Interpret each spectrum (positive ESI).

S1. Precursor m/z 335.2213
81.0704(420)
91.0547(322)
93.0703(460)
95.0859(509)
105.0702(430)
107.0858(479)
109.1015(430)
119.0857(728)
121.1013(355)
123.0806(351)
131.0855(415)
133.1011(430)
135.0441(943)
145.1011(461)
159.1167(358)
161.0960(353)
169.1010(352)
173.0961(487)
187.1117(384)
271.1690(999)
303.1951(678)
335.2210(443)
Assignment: Composition C20H31O4+; not identified further. Eluted at 10.1 min.
Assigned peaks: 81.0704: C6H9+; 91.0547: C7H7+; 93.0703: C7H9+; 95.0859: C7H11+; 105.0702: C8H9+; 107.0858: C8H11+; 109.1015: C8H13+; 119.0857: C9H11+; 135.0441: C8H7O2+; 159.1167: C12H15+; 161.0960: C11H13O+; 169.1010: C13H13+; 173.0961: C12H13O+; 187.1117: C13H15O+; 271.1690: C18H23O2+ loss of C2H8O2; 303.1951: C19H27O3+ loss of CH4O; 335.2210: precursor

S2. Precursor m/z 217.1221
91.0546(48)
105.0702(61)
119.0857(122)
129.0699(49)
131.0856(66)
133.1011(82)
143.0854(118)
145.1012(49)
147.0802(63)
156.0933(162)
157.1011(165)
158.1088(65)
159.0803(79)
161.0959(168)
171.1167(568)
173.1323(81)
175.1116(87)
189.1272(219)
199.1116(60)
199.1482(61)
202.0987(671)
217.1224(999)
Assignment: Composition C14H17O2+; not identified further. Eluted at 10.1 min.
Assigned peaks: 91.0546: C7H7+; 105.0702: C8H9+; 119.0857: C9H11+ loss of C5H6O2; 129.0699: C10H9+ loss of C4H8O2; 143.0854: C11H11+ loss of C3H6O2; 147.0802: C10H11O+ loss of C4H6O; 156.0933: C12H12+•; 157.1011: C12H13+ loss of C2H4O2; 159.0803: C11H11O+ loss of C3H6O; 161.0959: C11H13O+ loss of C3H4O; 171.1167: C13H15+ loss of CH2O2; 173.1323: C13H17+ loss of CO2; 175.1116: C12H15O+ loss of C2H2O; 189.1272: C13H17O+ loss of CO; 199.1116: C14H15O+ loss of H2O; 202.0987: C13H14O2+•; 217.1224: precursor

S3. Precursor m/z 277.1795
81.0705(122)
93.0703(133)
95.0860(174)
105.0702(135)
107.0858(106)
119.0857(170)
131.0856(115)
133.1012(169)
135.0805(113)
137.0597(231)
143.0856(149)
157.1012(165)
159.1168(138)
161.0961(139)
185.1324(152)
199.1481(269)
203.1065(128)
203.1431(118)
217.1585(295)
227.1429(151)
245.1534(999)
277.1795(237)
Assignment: Composition C17H25O3+; not identified further. Eluted at 10.1 min.
Assigned peaks: 81.0705: C6H9+; 93.0703: C7H9+; 95.0860: C7H11+; 105.0702: C8H9+; 107.0858: C8H11+; 119.0857: C9H11+; 137.0597: C8H9O2+; 143.0856: C11H11+; 157.1012: C12H13+; 159.1168: C12H15+; 161.0961: C11H13O+; 185.1324: C14H17+ loss of C3H8O3; 199.1481: C15H19+ loss of C2H6O3; 203.1065: C13H15O2+ loss of C4H10O; 203.1431: C14H19O+ loss of C3H6O2; 217.1585: C15H21O+ loss of C2H4O2; 227.1429: C16H19O+ loss of CH6O2; 245.1534: C16H21O2+ loss of CH4O; 277.1795: precursor

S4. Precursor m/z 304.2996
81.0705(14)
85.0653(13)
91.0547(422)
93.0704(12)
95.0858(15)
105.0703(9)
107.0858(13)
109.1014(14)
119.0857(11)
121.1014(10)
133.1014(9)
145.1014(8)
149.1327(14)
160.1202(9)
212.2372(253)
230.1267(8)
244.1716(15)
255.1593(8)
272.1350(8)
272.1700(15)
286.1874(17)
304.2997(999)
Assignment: [M]+ of C21H38N: Benzododecinium, CCCCCCCCCCCC[N+](C)(C)Cc1ccccc1, or an isomer much like it. Likely class: Benzene and substituted derivatives. Eluted at 10.1 min.
Assigned peaks: 91.0547: C7H7+; 212.2372: C14H30N+ loss of C7H8; 304.2997: precursor
Possible structures for C21H38N [M]+ (probability): 93% Benzododecinium, CCCCCCCCCCCC[N+](C)(C)Cc1ccccc1; 7% other

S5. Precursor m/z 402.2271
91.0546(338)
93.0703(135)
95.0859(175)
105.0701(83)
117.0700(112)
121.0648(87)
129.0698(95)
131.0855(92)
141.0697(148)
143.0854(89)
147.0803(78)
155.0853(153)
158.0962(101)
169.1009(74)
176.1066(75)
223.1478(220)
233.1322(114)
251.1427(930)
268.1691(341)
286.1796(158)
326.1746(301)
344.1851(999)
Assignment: Composition C23H32NO5+; not identified further. Eluted at 10.2 min.
Assigned peaks: 91.0546: C7H7+; 93.0703: C7H9+; 95.0859: C7H11+; 105.0701: C8H9+; 117.0700: C9H9+; 121.0648: C8H9O+; 129.0698: C10H9+; 141.0697: C11H9+; 143.0854: C11H11+; 147.0803: C10H11O+; 155.0853: C12H11+; 158.0962: C11H12N+; 169.1009: C13H13+; 176.1066: C11H14NO+; 223.1478: C17H19+; 251.1427: C18H19O+; 268.1691: C18H22NO+; 286.1796: C18H24NO2+; 326.1746: C20H24NO3+ loss of C3H8O2; 344.1851: C20H26NO4+ loss of C3H6O

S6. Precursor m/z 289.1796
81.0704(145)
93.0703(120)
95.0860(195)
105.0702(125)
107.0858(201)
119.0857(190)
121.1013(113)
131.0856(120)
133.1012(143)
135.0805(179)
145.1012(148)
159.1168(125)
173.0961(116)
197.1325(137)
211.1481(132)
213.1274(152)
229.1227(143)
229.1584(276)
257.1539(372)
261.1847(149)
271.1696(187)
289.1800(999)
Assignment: Composition C18H25O3+; not identified further. Eluted at 10.2 min.
Assigned peaks: 81.0704: C6H9+; 93.0703: C7H9+; 95.0860: C7H11+; 105.0702: C8H9+; 107.0858: C8H11+; 119.0857: C9H11+; 159.1168: C12H15+; 173.0961: C12H13O+; 197.1325: C15H17+ loss of C3H8O3; 211.1481: C16H19+ loss of C2H6O3; 213.1274: C15H17O+ loss of C3H8O2; 229.1227: C15H17O2+ loss of C3H8O; 229.1584: C16H21O+ loss of C2H4O2; 257.1539: C17H21O2+ loss of CH4O; 261.1847: C17H25O2+ loss of CO; 271.1696: C18H23O2+ loss of H2O; 289.1800: precursor

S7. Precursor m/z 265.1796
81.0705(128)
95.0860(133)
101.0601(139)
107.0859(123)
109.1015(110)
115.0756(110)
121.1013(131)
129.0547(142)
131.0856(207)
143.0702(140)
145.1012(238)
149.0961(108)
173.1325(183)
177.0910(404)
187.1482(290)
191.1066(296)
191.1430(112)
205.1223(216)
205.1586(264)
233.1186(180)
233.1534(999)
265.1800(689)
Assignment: Composition C16H25O3+; not identified further. Eluted at 10.2 min.
Assigned peaks: 81.0705: C6H9+; 95.0860: C7H11+; 101.0601: C5H9O2+; 107.0859: C8H11+; 109.1015: C8H13+; 115.0756: C6H11O2+; 129.0547: C6H9O3+; 143.0702: C7H11O3+; 173.1325: C13H17+ loss of C3H8O3; 177.0910: C11H13O2+ loss of C5H12O; 187.1482: C14H19+ loss of C2H6O3; 191.1066: C12H15O2+ loss of C4H10O; 191.1430: C13H19O+ loss of C3H6O2; 205.1223: C13H17O2+ loss of C3H8O; 205.1586: C14H21O+ loss of C2H4O2; 233.1534: C15H21O2+ loss of CH4O; 265.1800: precursor

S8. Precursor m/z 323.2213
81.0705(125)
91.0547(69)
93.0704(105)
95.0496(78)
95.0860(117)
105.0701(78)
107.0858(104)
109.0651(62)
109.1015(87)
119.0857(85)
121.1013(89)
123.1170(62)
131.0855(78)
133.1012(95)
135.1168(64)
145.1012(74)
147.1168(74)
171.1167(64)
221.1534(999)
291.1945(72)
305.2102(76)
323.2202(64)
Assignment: C19H31O4+; most likely C19H30O4 as [M+H]+. No structure assigned. Eluted at 10.3 min.
Assigned peaks: 81.0705: C6H9+; 91.0547: C7H7+; 93.0704: C7H9+; 95.0496: C6H7O+; 95.0860: C7H11+; 105.0701: C8H9+; 107.0858: C8H11+; 109.0651: C7H9O+; 109.1015: C8H13+; 119.0857: C9H11+; 123.1170: C9H15+; 135.1168: C10H15+; 147.1168: C11H15+; 171.1167: C13H15+; 221.1534: C14H21O2+; 323.2202: precursor

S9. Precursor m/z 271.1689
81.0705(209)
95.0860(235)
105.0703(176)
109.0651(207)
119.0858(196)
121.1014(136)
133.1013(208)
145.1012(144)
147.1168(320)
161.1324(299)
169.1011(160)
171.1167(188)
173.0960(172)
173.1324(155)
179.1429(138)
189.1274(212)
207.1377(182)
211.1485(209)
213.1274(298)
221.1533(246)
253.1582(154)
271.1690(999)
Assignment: Composition C18H23O2+; not identified further. Eluted at 10.3 min.
Assigned peaks: 81.0705: C6H9+; 95.0860: C7H11+; 105.0703: C8H9+; 109.0651: C7H9O+; 119.0858: C9H11+; 147.1168: C11H15+; 161.1324: C12H17+; 169.1011: C13H13+; 171.1167: C13H15+; 173.0960: C12H13O+ loss of C6H10O; 173.1324: C13H17+ loss of C5H6O2; 179.1429: C12H19O+ loss of C6H4O; 189.1274: C13H17O+ loss of C5H6O; 207.1377: C13H19O2+ loss of C5H4; 211.1485: C16H19+ loss of C2H4O2; 213.1274: C15H17O+ loss of C3H6O; 221.1533: C14H21O2+ loss of C4H2; 253.1582: C18H21O+ loss of H2O; 271.1690: precursor

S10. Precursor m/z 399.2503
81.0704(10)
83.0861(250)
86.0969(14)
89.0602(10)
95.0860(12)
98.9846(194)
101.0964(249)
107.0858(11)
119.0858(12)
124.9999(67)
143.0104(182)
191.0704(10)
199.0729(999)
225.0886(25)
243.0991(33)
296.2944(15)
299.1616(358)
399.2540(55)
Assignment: [M+H]+ of Tri(butoxyethyl)phosphate (C18H39O7P); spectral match. CCCCOCCOP(=O)(OCCOCCCC)OCCOCCCC. Belongs to Organic acids and derivatives > Organic phosphoric acids and derivatives. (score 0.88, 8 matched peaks). Eluted at 10.3 min.
Assigned peaks: 83.0861: C6H11+; 98.9846: H4O4P+; 101.0964: C6H13O+; 124.9999: C2H6O4P+; 143.0104: C2H8O5P+; 199.0729: C6H16O5P+; 225.0886: C8H18O5P+; 243.0991: C8H20O6P+; 299.1616: C12H28O6P+; 399.2540: precursor

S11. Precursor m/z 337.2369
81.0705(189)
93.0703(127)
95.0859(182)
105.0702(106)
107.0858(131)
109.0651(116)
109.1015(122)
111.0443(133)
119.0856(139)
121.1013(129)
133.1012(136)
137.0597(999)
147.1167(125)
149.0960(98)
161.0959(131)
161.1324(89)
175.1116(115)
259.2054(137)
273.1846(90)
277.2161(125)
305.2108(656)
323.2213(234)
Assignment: Composition C20H33O4+; not identified further. Eluted at 10.4 min.
Assigned peaks: 81.0705: C6H9+; 93.0703: C7H9+; 95.0859: C7H11+; 105.0702: C8H9+; 107.0858: C8H11+; 109.0651: C7H9O+; 109.1015: C8H13+; 111.0443: C6H7O2+; 119.0856: C9H11+; 137.0597: C8H9O2+; 147.1167: C11H15+; 161.0959: C11H13O+; 161.1324: C12H17+; 175.1116: C12H15O+; 259.2054: C18H27O+ loss of C2H6O3; 273.1846: C18H25O2+ loss of C2H8O2; 277.2161: C18H29O2+ loss of C2H4O2; 305.2108: C19H29O3+ loss of CH4O; 323.2213: C19H31O4+ loss of CH2

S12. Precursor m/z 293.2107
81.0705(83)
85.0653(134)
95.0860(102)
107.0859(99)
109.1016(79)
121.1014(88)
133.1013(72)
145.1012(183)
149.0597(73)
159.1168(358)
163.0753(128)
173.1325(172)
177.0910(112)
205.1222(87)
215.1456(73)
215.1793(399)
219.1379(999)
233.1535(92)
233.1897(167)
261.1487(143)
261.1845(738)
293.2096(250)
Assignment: Composition C18H29O3+; not identified further. Eluted at 10.4 min.
Assigned peaks: 81.0705: C6H9+; 85.0653: C5H9O+; 95.0860: C7H11+; 107.0859: C8H11+; 109.1016: C8H13+; 149.0597: C9H9O2+; 159.1168: C12H15+; 163.0753: C10H11O2+; 173.1325: C13H17+; 177.0910: C11H13O2+; 205.1222: C13H17O2+ loss of C5H12O; 215.1793: C16H23+ loss of C2H6O3; 219.1379: C14H19O2+ loss of C4H10O; 233.1535: C15H21O2+ loss of C3H8O; 233.1897: C16H25O+ loss of C2H4O2; 261.1845: C17H25O2+ loss of CH4O; 293.2096: precursor

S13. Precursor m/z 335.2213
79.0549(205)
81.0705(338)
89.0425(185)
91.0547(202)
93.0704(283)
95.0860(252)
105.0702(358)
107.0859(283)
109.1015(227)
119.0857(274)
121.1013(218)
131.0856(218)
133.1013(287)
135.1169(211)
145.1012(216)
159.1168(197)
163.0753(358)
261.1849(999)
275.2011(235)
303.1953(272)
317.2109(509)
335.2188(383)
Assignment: Composition C20H31O4+; not identified further. Eluted at 10.6 min.
Assigned peaks: 79.0549: C6H7+; 81.0705: C6H9+; 91.0547: C7H7+; 93.0704: C7H9+; 95.0860: C7H11+; 105.0702: C8H9+; 107.0859: C8H11+; 109.1015: C8H13+; 119.0857: C9H11+; 135.1169: C10H15+; 159.1168: C12H15+; 163.0753: C10H11O2+; 261.1849: C17H25O2+ loss of C3H6O2; 275.2011: C18H27O2+ loss of C2H4O2; 303.1953: C19H27O3+ loss of CH4O; 317.2109: C20H29O3+ loss of H2O; 335.2188: precursor

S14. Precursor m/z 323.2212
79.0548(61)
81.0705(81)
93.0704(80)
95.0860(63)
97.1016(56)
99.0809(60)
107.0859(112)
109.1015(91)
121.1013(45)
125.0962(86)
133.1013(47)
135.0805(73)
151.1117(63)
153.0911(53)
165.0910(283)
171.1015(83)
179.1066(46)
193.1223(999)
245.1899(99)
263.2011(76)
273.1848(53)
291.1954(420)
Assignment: Composition C19H31O4+; not identified further. Eluted at 10.7 min.
Assigned peaks: 79.0548: C6H7+; 81.0705: C6H9+; 93.0704: C7H9+; 95.0860: C7H11+; 97.1016: C7H13+; 99.0809: C6H11O+; 107.0859: C8H11+; 109.1015: C8H13+; 125.0962: C8H13O+; 151.1117: C10H15O+; 153.0911: C9H13O2+; 165.0910: C10H13O2+; 171.1015: C9H15O3+; 179.1066: C11H15O2+; 193.1223: C12H17O2+; 245.1899: C17H25O+ loss of C2H6O3; 263.2011: C17H27O2+ loss of C2H4O2; 273.1848: C18H25O2+ loss of CH6O2; 291.1954: C18H27O3+ loss of CH4O

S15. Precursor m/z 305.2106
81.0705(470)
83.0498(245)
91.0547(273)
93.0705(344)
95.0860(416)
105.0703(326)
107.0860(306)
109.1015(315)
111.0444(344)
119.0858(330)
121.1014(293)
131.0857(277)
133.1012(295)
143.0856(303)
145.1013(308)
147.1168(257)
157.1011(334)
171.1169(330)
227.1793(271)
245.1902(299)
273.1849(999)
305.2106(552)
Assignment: Composition C19H29O3+; not identified further. Eluted at 10.7 min.
Assigned peaks: 81.0705: C6H9+; 83.0498: C5H7O+; 91.0547: C7H7+; 93.0705: C7H9+; 95.0860: C7H11+; 105.0703: C8H9+; 107.0860: C8H11+; 109.1015: C8H13+; 111.0444: C6H7O2+; 119.0858: C9H11+; 143.0856: C11H11+; 147.1168: C11H15+; 157.1011: C12H13+; 171.1169: C13H15+; 227.1793: C17H23+ loss of C2H6O3; 245.1902: C17H25O+ loss of C2H4O2; 273.1849: C18H25O2+ loss of CH4O; 305.2106: precursor

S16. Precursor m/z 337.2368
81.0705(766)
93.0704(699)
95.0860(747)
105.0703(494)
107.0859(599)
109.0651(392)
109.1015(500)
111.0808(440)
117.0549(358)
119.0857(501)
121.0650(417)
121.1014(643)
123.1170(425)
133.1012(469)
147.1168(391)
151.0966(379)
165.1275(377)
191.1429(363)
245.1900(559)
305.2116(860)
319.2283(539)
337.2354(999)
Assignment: No annotation. Eluted at 10.8 min.

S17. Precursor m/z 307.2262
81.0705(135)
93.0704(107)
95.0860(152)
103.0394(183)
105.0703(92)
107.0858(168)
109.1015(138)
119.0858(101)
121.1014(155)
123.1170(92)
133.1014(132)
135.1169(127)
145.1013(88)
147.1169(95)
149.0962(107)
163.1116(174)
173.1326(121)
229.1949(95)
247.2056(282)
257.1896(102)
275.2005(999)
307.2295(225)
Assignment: C19H31O3+; most likely C19H30O3 as [M+H]+. No structure assigned. Eluted at 10.8 min.
Assigned peaks: 81.0705: C6H9+; 93.0704: C7H9+; 95.0860: C7H11+; 103.0394: C4H7O3+; 105.0703: C8H9+; 107.0858: C8H11+; 109.1015: C8H13+; 119.0858: C9H11+; 123.1170: C9H15+; 135.1169: C10H15+; 147.1169: C11H15+; 163.1116: C11H15O+; 173.1326: C13H17+; 229.1949: C17H25+ loss of C2H6O3; 247.2056: C17H27O+ loss of C2H4O2; 257.1896: C18H25O+ loss of CH6O2; 275.2005: C18H27O2+ loss of CH4O; 307.2295: precursor

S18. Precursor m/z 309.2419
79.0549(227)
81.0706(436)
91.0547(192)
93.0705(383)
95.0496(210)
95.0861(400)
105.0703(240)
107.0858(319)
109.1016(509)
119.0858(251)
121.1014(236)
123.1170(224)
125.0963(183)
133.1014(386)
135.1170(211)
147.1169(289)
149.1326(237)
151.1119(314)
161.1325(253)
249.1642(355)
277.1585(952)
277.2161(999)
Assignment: Composition C19H33O3+; not identified further. Possibly formed in the source. Eluted at 10.9 min.
Assigned peaks: 79.0549: C6H7+; 81.0706: C6H9+; 91.0547: C7H7+; 93.0705: C7H9+; 95.0496: C6H7O+; 95.0861: C7H11+; 105.0703: C8H9+; 107.0858: C8H11+; 109.1016: C8H13+; 119.0858: C9H11+; 123.1170: C9H15+; 125.0963: C8H13O+; 135.1170: C10H15+; 147.1169: C11H15+; 149.1326: C11H17+; 151.1119: C10H15O+; 161.1325: C12H17+; 277.2161: C18H29O2+ loss of CH4O

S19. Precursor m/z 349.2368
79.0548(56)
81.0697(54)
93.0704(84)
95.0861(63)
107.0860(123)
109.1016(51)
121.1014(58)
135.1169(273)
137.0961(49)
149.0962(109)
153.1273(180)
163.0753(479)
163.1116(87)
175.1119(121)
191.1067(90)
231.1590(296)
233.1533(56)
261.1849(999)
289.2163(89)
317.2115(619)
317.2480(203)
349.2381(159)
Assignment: C21H33O4+; most likely C21H32O4 as [M+H]+. No structure assigned. Eluted at 11.1 min.
Assigned peaks: 79.0548: C6H7+; 81.0697: C6H9+; 93.0704: C7H9+; 95.0861: C7H11+; 107.0860: C8H11+; 109.1016: C8H13+; 135.1169: C10H15+; 137.0961: C9H13O+; 153.1273: C10H17O+; 163.0753: C10H11O2+; 163.1116: C11H15O+; 175.1119: C12H15O+; 191.1067: C12H15O2+; 231.1590: C12H23O4+; 233.1533: C15H21O2+; 261.1849: C17H25O2+ loss of C4H8O2; 289.2163: C19H29O2+ loss of C2H4O2; 317.2115: C20H29O3+ loss of CH4O; 349.2381: precursor

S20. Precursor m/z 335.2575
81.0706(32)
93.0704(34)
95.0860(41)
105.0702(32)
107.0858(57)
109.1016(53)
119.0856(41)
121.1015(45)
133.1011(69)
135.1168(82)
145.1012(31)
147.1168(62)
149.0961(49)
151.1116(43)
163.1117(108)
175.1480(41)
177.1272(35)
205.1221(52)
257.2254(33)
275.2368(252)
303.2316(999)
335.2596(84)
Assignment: Level 3: related to the [M+H]+ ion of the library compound, C=C1CCC2C(C)(C)CCCC2(C)C1CCC(=CC(=O)OC)COC(C)=O, with -C2H2O (-42.0106 Da). So [M+H]+ of C21H34O3. Treat the relationship as a lead only. Eluted at 11.1 min.
Assigned peaks: 81.0706: C6H9+; 93.0704: C7H9+; 95.0860: C7H11+; 105.0702: C8H9+; 107.0858: C8H11+; 109.1016: C8H13+; 119.0856: C9H11+; 135.1168: C10H15+; 147.1168: C11H15+; 151.1116: C10H15O+; 175.1480: C13H19+; 275.2368: C19H31O+ loss of C2H4O2; 303.2316: C20H31O2+ loss of CH4O; 335.2596: precursor

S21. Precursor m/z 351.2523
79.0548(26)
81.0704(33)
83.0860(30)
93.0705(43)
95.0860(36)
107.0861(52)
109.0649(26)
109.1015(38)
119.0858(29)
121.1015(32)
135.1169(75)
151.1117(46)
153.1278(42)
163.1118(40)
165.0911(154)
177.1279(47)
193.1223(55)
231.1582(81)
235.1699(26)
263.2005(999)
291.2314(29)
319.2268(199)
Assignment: C21H35O4+; most likely C21H34O4 as [M+H]+. No structure assigned. Eluted at 11.1 min.
Assigned peaks: 93.0705: C7H9+; 107.0861: C8H11+; 135.1169: C10H15+; 151.1117: C10H15O+; 153.1278: C10H17O+; 165.0911: C10H13O2+; 177.1279: C12H17O+; 193.1223: C12H17O2+; 263.2005: C17H27O2+ loss of C4H8O2; 319.2268: C20H31O3+ loss of CH4O

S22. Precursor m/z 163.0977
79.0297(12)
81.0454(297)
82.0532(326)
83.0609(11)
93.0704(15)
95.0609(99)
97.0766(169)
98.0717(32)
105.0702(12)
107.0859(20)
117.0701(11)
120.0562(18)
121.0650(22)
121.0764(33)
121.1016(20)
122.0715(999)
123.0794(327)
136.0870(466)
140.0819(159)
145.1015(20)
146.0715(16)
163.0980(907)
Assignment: Composition C8H11N4+; not identified further. Eluted at 11.2 min.
Assigned peaks: 81.0454: C4H5N2+ loss of C4H6N2; 95.0609: C5H7N2+ loss of C3H4N2; 97.0766: C5H9N2+ loss of C3H2N2; 122.0715: C6H8N3+ loss of C2H3N; 136.0870: C7H10N3+ loss of HCN; 163.0980: precursor

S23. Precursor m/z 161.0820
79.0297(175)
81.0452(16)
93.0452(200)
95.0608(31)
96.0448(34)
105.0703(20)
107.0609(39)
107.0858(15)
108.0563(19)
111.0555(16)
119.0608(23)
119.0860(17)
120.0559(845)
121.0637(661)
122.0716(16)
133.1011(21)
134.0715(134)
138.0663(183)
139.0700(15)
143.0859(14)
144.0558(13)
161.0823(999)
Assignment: Composition C8H9N4+; not identified further. Eluted at 11.5 min.
Assigned peaks: 79.0297: C4H3N2+ loss of C4H6N2; 93.0452: C5H5N2+ loss of C3H4N2; 107.0609: C6H7N2+ loss of C2H2N2; 120.0559: C6H6N3+ loss of C2H3N; 121.0637: C6H7N3+•; 134.0715: C7H8N3+ loss of HCN; 161.0823: precursor

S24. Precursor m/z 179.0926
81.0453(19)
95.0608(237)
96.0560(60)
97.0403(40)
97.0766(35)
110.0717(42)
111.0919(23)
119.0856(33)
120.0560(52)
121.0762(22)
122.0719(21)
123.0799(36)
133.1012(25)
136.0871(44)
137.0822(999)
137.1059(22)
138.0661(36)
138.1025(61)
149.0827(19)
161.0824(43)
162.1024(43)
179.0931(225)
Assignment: Composition C8H11N4O+; not identified further. Eluted at 11.5 min.
Assigned peaks: 95.0608: C5H7N2+ loss of C3H4N2O; 96.0560: C4H6N3+ loss of C4H5NO; 97.0403: C4H5N2O+ loss of C4H6N2; 110.0717: C5H8N3+ loss of C3H3NO; 120.0560: C6H6N3+ loss of C2H5NO; 136.0871: C7H10N3+ loss of HNCO; 137.0822: C6H9N4+ loss of C2H2O; 161.0824: C8H9N4+ loss of H2O; 179.0931: precursor

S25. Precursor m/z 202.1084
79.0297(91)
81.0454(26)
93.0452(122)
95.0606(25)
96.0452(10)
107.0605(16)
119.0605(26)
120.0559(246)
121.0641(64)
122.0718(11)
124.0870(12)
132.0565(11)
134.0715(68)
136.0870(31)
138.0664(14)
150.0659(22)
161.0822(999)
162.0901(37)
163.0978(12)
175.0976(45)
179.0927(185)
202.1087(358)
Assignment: Composition C10H12N5+; not identified further. Eluted at 11.8 min.
Assigned peaks: 79.0297: C4H3N2+; 93.0452: C5H5N2+; 120.0559: C6H6N3+ loss of C4H6N2; 134.0715: C7H8N3+ loss of C3H4N2; 161.0822: C8H9N4+ loss of C2H3N; 175.0976: C9H11N4+ loss of HCN; 202.1087: precursor

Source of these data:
Source given for the study: environmental samples
Instrument: Q Exactive
Run details: extract: PPL solid-phase extraction; material: seawater dissolved organic matter
Study: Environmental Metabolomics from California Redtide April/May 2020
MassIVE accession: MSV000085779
